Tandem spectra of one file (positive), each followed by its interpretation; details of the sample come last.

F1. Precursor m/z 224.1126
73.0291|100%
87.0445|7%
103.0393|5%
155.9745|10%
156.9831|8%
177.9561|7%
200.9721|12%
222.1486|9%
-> Ion C8H18NO6+, likely [M+NH4]+ of C8H14O6; structure open. Estimated probability 0.92. It comes off at 1.3 min.
Ranked candidates for C8H14O6 [M+NH4]+: 2-[2-(2-formyloxyethoxy)ethoxy]ethyl formate, O=COCCOCCOCCOC=O: 0.18; 2-[2-(1,3-dioxolan-2-yloxy)ethoxy]-1,3-dioxolane, C1COC(OCCOC2OCCO2)O1: 0.07; other: 0.75
Peak assignments: 73.0291: C3H5O2+; 87.0445: C4H7O2+; 103.0393: C4H7O3+

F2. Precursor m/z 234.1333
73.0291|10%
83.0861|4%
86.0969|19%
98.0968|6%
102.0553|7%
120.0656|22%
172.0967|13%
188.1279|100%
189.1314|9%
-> Ion C10H20NO5+, likely [M+H]+ of C10H19NO5; structure open. Class: Carboxylic acids and derivatives. Estimated probability 0.99. It comes off at 1.5 min.
Ranked candidates for C10H19NO5 [M+H]+: CCC(C)C(NC(=O)COCCO)C(=O)O (in silico): 0.12; other: 0.88
Peak assignments: 73.0291: C3H5O2+; 83.0861: C6H11+; 86.0969: C5H12N+; 98.0968: C6H12N+; 102.0553: C4H8NO2+; 120.0656: C4H10NO3+; 172.0967: C8H14NO3+ (loss of C2H6O2); 188.1279: C9H18NO3+ (loss of CH2O2)

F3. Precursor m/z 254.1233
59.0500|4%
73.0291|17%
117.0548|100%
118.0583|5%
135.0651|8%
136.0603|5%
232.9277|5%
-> Ion C9H20NO7+, likely [M+NH4]+ of C9H16O7; structure open. Estimated probability 0.98. It comes off at 1.7 min.
Peak assignments: 59.0500: C3H7O+; 73.0291: C3H5O2+; 117.0548: C5H9O3+; 135.0651: C5H11O4+

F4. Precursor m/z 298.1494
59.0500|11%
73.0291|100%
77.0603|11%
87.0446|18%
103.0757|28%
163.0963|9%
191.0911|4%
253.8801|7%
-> Ion C11H24NO8+, likely [M+NH4]+ of C11H20O8; structure open. Estimated probability 0.90. It comes off at 1.8 min.
Peak assignments: 59.0500: C3H7O+; 73.0291: C3H5O2+; 77.0603: C3H9O2+; 87.0446: C4H7O2+; 103.0757: C5H11O2+; 163.0963: C7H15O4+; 191.0911: C8H15O5+

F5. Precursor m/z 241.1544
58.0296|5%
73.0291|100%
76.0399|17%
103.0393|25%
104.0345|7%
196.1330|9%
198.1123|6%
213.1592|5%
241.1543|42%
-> The ion is C12H21N2O3+. Estimated probability 0.92. It comes off at 1.8 min.
Peak assignments: 58.0296: C2H4NO+; 73.0291: C3H5O2+; 76.0399: C2H6NO2+; 103.0393: C4H7O3+; 104.0345: C3H6NO3+; 196.1330: C11H18NO2+ (loss of CH3NO); 198.1123: C10H16NO3+ (loss of C2H5N); 213.1592: C11H21N2O2+ (loss of CO); 241.1543: precursor

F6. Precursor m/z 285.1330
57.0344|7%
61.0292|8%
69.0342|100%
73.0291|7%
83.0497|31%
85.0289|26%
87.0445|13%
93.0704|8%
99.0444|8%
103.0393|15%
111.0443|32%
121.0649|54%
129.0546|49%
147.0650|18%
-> Ion C14H21O6+, likely [M+H]+ of C14H20O6; structure open. Estimated probability 0.98. It comes off at 2.0 min.
Ranked candidates for C14H20O6 [M+H]+: Cc1ccc(C2OCC(O)C(C(O)C(O)CO)O2)cc1: 0.11; Cc1ccc(C2OC(CO)C(O)C(C(O)CO)O2)cc1: 0.09; OCC(O)C1OCc2ccccc2COC1C(O)CO: 0.06; other: 0.74
Peak assignments: 57.0344: C3H5O+; 61.0292: C2H5O2+; 69.0342: C4H5O+; 73.0291: C3H5O2+; 83.0497: C5H7O+; 85.0289: C4H5O2+; 87.0445: C4H7O2+; 93.0704: C7H9+; 99.0444: C5H7O2+; 103.0393: C4H7O3+; 111.0443: C6H7O2+; 121.0649: C8H9O+; 129.0546: C6H9O3+; 147.0650: C6H11O4+

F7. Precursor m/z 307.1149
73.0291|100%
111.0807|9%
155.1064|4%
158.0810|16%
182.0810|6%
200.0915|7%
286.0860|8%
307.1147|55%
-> Ion C14H20NaO6+, likely [M+Na]+ of C14H20O6; structure open. Another ion of the same compound would help confirm this. Estimated probability 0.90. It comes off at 2.0 min.
Peak assignments: 73.0291: C3H5O2+; 111.0807: C7H11O+; 155.1064: C9H15O2+; 307.1147: precursor

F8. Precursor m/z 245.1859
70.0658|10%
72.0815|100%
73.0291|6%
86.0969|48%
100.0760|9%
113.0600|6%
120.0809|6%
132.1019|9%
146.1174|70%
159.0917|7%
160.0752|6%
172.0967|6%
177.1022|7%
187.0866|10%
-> Ion C12H25N2O3+, likely [M+H]+ of C12H24N2O3; structure open. Class: Carboxylic acids and derivatives. Estimated probability 0.96. It comes off at 2.0 min.
Peak assignments: 70.0658: C4H8N+; 72.0815: C4H10N+; 73.0291: C3H5O2+; 86.0969: C5H12N+; 100.0760: C5H10NO+; 113.0600: C6H9O2+; 120.0809: C8H10N+; 132.1019: C6H14NO2+; 146.1174: C7H16NO2+ (loss of C5H9NO); 172.0967: C8H14NO3+ (loss of C4H11N)

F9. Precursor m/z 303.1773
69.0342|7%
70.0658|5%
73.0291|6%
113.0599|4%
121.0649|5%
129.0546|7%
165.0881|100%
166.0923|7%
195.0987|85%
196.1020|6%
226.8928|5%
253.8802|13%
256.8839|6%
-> The ion is C11H23N6O4+. Estimated probability 0.90. It comes off at 2.1 min.
Peak assignments: 69.0342: C4H5O+; 70.0658: C4H8N+; 73.0291: C3H5O2+; 113.0599: C6H9O2+; 129.0546: C6H9O3+

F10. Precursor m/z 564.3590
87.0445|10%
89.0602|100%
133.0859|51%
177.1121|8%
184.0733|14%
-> Formula C24H50O13, ion [M+NH4]+. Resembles dodecaethylene glycol (OCCOCCOCCOCCOCCOCCOCCOCCOCCOCCOCCOCCO) but not peak for peak; possibly an isomer. It comes off at 2.1 min.
Peak assignments: 87.0445: C4H7O2+; 89.0602: C4H9O2+; 133.0859: C6H13O3+; 177.1121: C8H17O4+

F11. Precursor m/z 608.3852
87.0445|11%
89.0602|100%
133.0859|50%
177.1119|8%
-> Formula C26H54O14, ion [M+NH4]+. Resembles HO-PEG13-OH (OCCOCCOCCOCCOCCOCCOCCOCCOCCOCCOCCOCCOCCO) but not peak for peak; possibly an isomer. It comes off at 2.3 min.
Peak assignments: 87.0445: C4H7O2+; 89.0602: C4H9O2+; 133.0859: C6H13O3+; 177.1119: C8H17O4+

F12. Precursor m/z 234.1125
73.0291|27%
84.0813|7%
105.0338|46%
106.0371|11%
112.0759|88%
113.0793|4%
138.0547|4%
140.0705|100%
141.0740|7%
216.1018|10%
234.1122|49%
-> Ion C13H16NO3+, likely [M+H]+ of C13H15NO3; structure open. Estimated probability 0.82. It comes off at 2.3 min.
Peak assignments: 73.0291: C3H5O2+; 84.0813: C5H10N+; 105.0338: C7H5O+; 112.0759: C6H10NO+; 138.0547: C7H8NO2+ (loss of C6H8O); 140.0705: C7H10NO2+ (loss of C6H6O); 216.1018: C13H14NO2+ (loss of H2O); 234.1122: precursor

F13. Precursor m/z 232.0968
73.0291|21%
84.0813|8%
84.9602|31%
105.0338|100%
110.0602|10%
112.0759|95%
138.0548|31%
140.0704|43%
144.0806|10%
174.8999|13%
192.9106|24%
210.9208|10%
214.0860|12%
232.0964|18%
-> The ion is C13H14NO3+. Estimated probability 0.98. It comes off at 2.3 min.
Peak assignments: 73.0291: C3H5O2+; 84.0813: C5H10N+; 105.0338: C7H5O+; 110.0602: C6H8NO+; 112.0759: C6H10NO+; 138.0548: C7H8NO2+ (loss of C6H6O); 140.0704: C7H10NO2+ (loss of C6H4O); 144.0806: C10H10N+ (loss of C3H4O3); 214.0860: C13H12NO2+ (loss of H2O); 232.0964: precursor

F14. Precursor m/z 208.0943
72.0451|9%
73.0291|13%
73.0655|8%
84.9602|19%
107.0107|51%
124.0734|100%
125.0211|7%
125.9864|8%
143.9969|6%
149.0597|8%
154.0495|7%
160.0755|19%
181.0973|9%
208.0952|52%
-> Ion C9H15NNaO3+, likely [M+Na]+ of C9H15NO3; structure open. Estimated probability 0.93. It comes off at 2.4 min.
Peak assignments: 72.0451: C3H6NO+; 73.0291: C3H5O2+; 73.0655: C4H9O+; 107.0107: C4H4NaO2+; 124.0734: C5H11NNaO+ (loss of C4H4O2); 125.0211: C4H6NaO3+ (loss of C5H9N); 149.0597: C9H9O2+ (loss of H6NNaO); 208.0952: precursor

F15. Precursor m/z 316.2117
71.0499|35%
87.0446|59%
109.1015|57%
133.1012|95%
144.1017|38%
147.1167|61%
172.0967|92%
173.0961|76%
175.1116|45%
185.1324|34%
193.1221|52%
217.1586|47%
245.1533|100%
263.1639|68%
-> The ion is C16H30NO5+. Estimated probability 0.98. It comes off at 2.4 min.
Peak assignments: 71.0499: C4H7O+; 87.0446: C4H7O2+; 109.1015: C8H13+; 133.1012: C10H13+; 147.1167: C11H15+; 172.0967: C8H14NO3+; 173.0961: C12H13O+; 185.1324: C14H17+; 217.1586: C15H21O+ (loss of CH9NO4); 245.1533: C16H21O2+ (loss of H9NO3); 263.1639: C16H23O3+ (loss of 2 H2O + NH3)

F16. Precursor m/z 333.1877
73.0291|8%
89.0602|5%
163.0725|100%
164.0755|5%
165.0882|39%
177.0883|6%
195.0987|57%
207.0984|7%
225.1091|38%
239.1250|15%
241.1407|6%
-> Ion C12H25N6O5+, likely [M+H]+ of C12H24N6O5; structure open. Estimated probability 0.96. It comes off at 2.5 min.
Ranked candidates for C12H24N6O5 [M+H]+: COCN(COC)c1nc(NCO)nc(N(COC)COC)n1: 0.47; COCNc1nc(N(CO)COC)nc(N(COC)COC)n1: 0.30; other: 0.23
Peak assignments: 73.0291: C3H5O2+; 89.0602: C4H9O2+; 195.0987: C6H15N2O5+; 207.0984: C7H15N2O5+; 239.1250: C9H15N6O2+ (loss of C3H10O3); 241.1407: C9H17N6O2+ (loss of C3H8O3)

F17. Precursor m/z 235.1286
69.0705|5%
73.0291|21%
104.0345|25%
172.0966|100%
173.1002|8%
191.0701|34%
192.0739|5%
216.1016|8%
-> Ion C9H19N2O5+, likely [M+NH4]+ of C9H15NO5; structure open. Class: Carboxylic acids and derivatives. Estimated probability 0.97. It comes off at 2.6 min.
Peak assignments: 69.0705: C5H9+; 73.0291: C3H5O2+; 104.0345: C3H6NO3+; 172.0966: C8H14NO3+ (loss of CH5NO2)

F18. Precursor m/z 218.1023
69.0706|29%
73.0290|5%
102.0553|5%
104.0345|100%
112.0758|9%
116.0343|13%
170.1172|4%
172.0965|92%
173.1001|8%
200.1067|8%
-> Ion C9H16NO5+, likely [M+H]+ of C9H15NO5; structure open. Class: Carboxylic acids and derivatives. Estimated probability 0.96. It comes off at 2.6 min.
Ranked candidates for C9H15NO5 [M+H]+: 2-[(2-carboxyacetyl)amino]-3-methylpentanoic acid, CCC(C)C(NC(=O)CC(=O)O)C(=O)O (in silico): 0.19; other: 0.81
Peak assignments: 69.0706: C5H9+; 73.0290: C3H5O2+; 102.0553: C4H8NO2+; 104.0345: C3H6NO3+; 112.0758: C6H10NO+; 116.0343: C4H6NO3+; 172.0965: C8H14NO3+ (loss of CH2O2)

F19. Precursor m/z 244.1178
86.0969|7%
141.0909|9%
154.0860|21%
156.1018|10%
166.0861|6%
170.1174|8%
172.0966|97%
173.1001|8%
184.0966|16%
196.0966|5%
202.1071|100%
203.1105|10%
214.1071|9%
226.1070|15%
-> The ion is C11H18NO5+. Estimated probability 1.00. It comes off at 2.6 min.
Peak assignments: 86.0969: C5H12N+; 141.0909: C8H13O2+; 154.0860: C8H12NO2+ (loss of C3H6O3); 156.1018: C8H14NO2+ (loss of C3H4O3); 166.0861: C9H12NO2+ (loss of C2H6O3); 170.1174: C9H16NO2+ (loss of C2H2O3); 172.0966: C8H14NO3+ (loss of C3H4O2); 184.0966: C9H14NO3+ (loss of C2H4O2); 196.0966: C10H14NO3+ (loss of CH4O2); 202.1071: C9H16NO4+ (loss of C2H2O); 214.1071: C10H16NO4+ (loss of CH2O); 226.1070: C11H16NO4+ (loss of H2O)

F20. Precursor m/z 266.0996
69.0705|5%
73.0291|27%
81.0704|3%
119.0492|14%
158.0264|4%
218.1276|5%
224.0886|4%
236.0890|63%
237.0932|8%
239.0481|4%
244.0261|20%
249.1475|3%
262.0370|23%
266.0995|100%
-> The ion is C11H17NNaO5+. Another ion of the same compound would help confirm this. Estimated probability 0.98. It comes off at 2.6 min.
Peak assignments: 69.0705: C5H9+; 73.0291: C3H5O2+; 81.0704: C6H9+; 119.0492: C8H7O+; 236.0890: C10H15NNaO4+ (loss of CH2O); 266.0995: precursor

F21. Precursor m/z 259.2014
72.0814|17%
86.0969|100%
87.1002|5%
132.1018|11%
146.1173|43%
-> Ion C13H27N2O3+, likely [M+H]+ of C13H26N2O3; structure open. Estimated probability 0.95. It comes off at 2.7 min.
Peak assignments: 72.0814: C4H10N+; 86.0969: C5H12N+; 132.1018: C6H14NO2+; 146.1173: C7H16NO2+

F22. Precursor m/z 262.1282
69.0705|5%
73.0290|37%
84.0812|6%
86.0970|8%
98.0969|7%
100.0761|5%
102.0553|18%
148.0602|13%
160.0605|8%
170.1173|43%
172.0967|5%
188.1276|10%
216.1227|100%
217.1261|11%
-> Ion C11H20NO6+, likely [M+H]+ of C11H19NO6; structure open. Class: Carboxylic acids and derivatives. Estimated probability 0.99. It comes off at 2.7 min.
Peak assignments: 69.0705: C5H9+; 73.0290: C3H5O2+; 84.0812: C5H10N+; 86.0970: C5H12N+; 98.0969: C6H12N+; 100.0761: C5H10NO+; 102.0553: C4H8NO2+; 148.0602: C5H10NO4+; 160.0605: C6H10NO4+; 170.1173: C9H16NO2+ (loss of C2H4O4); 172.0967: C8H14NO3+ (loss of C3H6O3); 188.1276: C9H18NO3+ (loss of C2H2O3); 216.1227: C10H18NO4+ (loss of CH2O2)

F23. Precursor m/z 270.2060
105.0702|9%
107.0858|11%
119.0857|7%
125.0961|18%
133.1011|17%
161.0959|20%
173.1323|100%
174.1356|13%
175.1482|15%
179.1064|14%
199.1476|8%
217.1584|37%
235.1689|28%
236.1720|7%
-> Ion C15H28NO3+, likely [M+NH4]+ of C15H24O3; structure open. Estimated probability 0.98. It comes off at 2.7 min.
Peak assignments: 105.0702: C8H9+; 107.0858: C8H11+; 119.0857: C9H11+; 125.0961: C8H13O+; 133.1011: C10H13+; 173.1323: C13H17+ (loss of C2H11NO3); 175.1482: C13H19+ (loss of C2H9NO3); 199.1476: C15H19+ (loss of H9NO3); 217.1584: C15H21O+ (loss of 2 H2O + NH3); 235.1689: C15H23O2+ (loss of H2O + NH3)

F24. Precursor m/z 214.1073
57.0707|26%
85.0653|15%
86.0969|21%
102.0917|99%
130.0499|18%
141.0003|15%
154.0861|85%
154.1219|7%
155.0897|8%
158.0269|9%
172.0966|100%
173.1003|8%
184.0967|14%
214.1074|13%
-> The ion is C10H16NO4+. Estimated probability 0.98. It comes off at 2.7 min.
Peak assignments: 57.0707: C4H9+; 85.0653: C5H9O+; 86.0969: C5H12N+; 102.0917: C5H12NO+; 130.0499: C5H8NO3+ (loss of C5H8O); 154.0861: C8H12NO2+ (loss of C2H4O2); 172.0966: C8H14NO3+ (loss of C2H2O); 184.0967: C9H14NO3+ (loss of CH2O); 214.1074: precursor

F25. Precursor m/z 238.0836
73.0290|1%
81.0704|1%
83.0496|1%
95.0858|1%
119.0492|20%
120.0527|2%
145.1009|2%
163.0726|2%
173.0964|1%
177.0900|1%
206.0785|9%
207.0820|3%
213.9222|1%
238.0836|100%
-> The ion is C13H13NNaO2+. Another ion of the same compound would help confirm this. Estimated probability 0.94. It comes off at 2.8 min.
Peak assignments: 73.0290: C3H5O2+; 81.0704: C6H9+; 83.0496: C5H7O+; 95.0858: C7H11+; 119.0492: C8H7O+; 145.1009: C11H13+ (loss of C2NNaO2); 173.0964: C12H13O+ (loss of CNNaO); 238.0836: precursor

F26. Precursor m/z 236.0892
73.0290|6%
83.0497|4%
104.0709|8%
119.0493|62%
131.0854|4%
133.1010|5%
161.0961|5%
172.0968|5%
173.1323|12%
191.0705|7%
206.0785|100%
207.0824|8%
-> The ion is C10H15NNaO4+. Another ion of the same compound would help confirm this. Estimated probability 0.96. It comes off at 2.8 min.
Peak assignments: 73.0290: C3H5O2+; 83.0497: C5H7O+; 104.0709: C4H10NO2+; 119.0493: C8H7O+; 172.0968: C8H14NO3+ (loss of C2HNaO); 206.0785: C9H13NNaO3+ (loss of CH2O)

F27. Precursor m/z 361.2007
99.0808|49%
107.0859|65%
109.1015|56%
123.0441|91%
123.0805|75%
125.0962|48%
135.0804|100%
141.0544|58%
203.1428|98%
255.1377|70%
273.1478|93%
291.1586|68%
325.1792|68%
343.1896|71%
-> The ion is C21H29O5+. Estimated probability 1.00. It comes off at 2.8 min.
Peak assignments: 99.0808: C6H11O+; 107.0859: C8H11+; 109.1015: C8H13+; 123.0441: C7H7O2+; 123.0805: C8H11O+; 125.0962: C8H13O+; 135.0804: C9H11O+; 141.0544: C7H9O3+; 203.1428: C14H19O+; 255.1377: C17H19O2+

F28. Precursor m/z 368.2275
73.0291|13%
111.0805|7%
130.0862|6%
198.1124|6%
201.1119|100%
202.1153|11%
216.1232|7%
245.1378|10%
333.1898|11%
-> Ion C16H34NO8+, likely [M+NH4]+ of C16H30O8; structure open. Estimated probability 0.93. It comes off at 2.9 min.
Ranked candidates for C16H30O8 [M+NH4]+: O=C(O)CCCCCCC(=O)OCCOCCOCCOCCO: 0.48; O=C(CCCCCCC(=O)OCCOCCO)OCCOCCO (in silico): 0.05; other: 0.47
Peak assignments: 73.0291: C3H5O2+; 111.0805: C7H11O+; 198.1124: C10H16NO3+; 201.1119: C10H17O4+

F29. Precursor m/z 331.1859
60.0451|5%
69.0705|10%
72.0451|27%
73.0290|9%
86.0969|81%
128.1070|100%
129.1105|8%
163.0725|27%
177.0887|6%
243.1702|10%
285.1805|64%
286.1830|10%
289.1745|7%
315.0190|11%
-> Ion C15H27N2O6+, likely [M+H]+ of C15H26N2O6; structure open. Estimated probability 0.94. It comes off at 3.0 min.
Peak assignments: 60.0451: C2H6NO+; 69.0705: C5H9+; 72.0451: C3H6NO+; 73.0290: C3H5O2+; 86.0969: C5H12N+; 128.1070: C7H14NO+; 163.0725: C5H11N2O4+; 243.1702: C12H23N2O3+ (loss of C3H4O3)

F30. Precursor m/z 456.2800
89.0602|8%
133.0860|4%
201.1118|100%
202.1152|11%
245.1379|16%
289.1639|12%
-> Ion C20H42NO10+, likely [M+NH4]+ of C20H38O10; structure open. Estimated probability 0.98. It comes off at 3.0 min.
Ranked candidates for C20H38O10 [M+NH4]+: O=C(O)CCCCCCC(=O)OCCOCCOCCOCCOCCOCCO (in silico): 0.18; other: 0.82
Peak assignments: 89.0602: C4H9O2+; 133.0860: C6H13O3+; 201.1118: C10H17O4+

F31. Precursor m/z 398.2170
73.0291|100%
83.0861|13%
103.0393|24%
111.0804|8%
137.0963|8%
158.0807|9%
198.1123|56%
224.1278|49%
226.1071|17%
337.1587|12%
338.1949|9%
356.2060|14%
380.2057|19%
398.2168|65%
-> The ion is C20H32NO7+. Estimated probability 0.94. It comes off at 3.1 min.
Peak assignments: 73.0291: C3H5O2+; 83.0861: C6H11+; 103.0393: C4H7O3+; 111.0804: C7H11O+; 137.0963: C9H13O+; 158.0807: C7H12NO3+; 198.1123: C10H16NO3+; 224.1278: C12H18NO3+; 226.1071: C11H16NO4+; 398.2168: precursor

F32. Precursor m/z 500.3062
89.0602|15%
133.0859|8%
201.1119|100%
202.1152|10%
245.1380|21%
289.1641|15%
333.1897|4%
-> Ion C22H46NO11+, likely [M+NH4]+ of C22H42O11; structure open. Estimated probability 0.95. It comes off at 3.1 min.
Peak assignments: 89.0602: C4H9O2+; 133.0859: C6H13O3+; 201.1119: C10H17O4+; 245.1380: C12H21O5+

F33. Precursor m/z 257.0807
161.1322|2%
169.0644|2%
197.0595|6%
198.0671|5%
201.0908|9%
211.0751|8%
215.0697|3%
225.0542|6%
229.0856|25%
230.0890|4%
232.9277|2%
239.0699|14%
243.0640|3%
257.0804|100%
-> The ion is C15H13O4+. Possibly formed in the source. Estimated probability 1.00. It comes off at 3.2 min.
Peak assignments: 169.0644: C12H9O+ (loss of C3H4O3); 197.0595: C13H9O2+ (loss of C2H4O2); 198.0671: C13H10O2+•; 201.0908: C13H13O2+ (loss of C2O2); 211.0751: C14H11O2+ (loss of CH2O2); 225.0542: C14H9O3+ (loss of CH4O); 229.0856: C14H13O3+ (loss of CO); 239.0699: C15H11O3+ (loss of H2O); 257.0804: precursor

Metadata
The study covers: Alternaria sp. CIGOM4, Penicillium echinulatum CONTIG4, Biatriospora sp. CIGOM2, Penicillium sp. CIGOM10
Instrument: Q Exactive Plus
Sample metadata: material: fungal solid rice culture extract; extract: methanol-chloroform 1:1, defatted with hexane
Project: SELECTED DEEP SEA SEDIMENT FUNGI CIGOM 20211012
Tags: marine fungi, deep-sea sediments, metabolomics
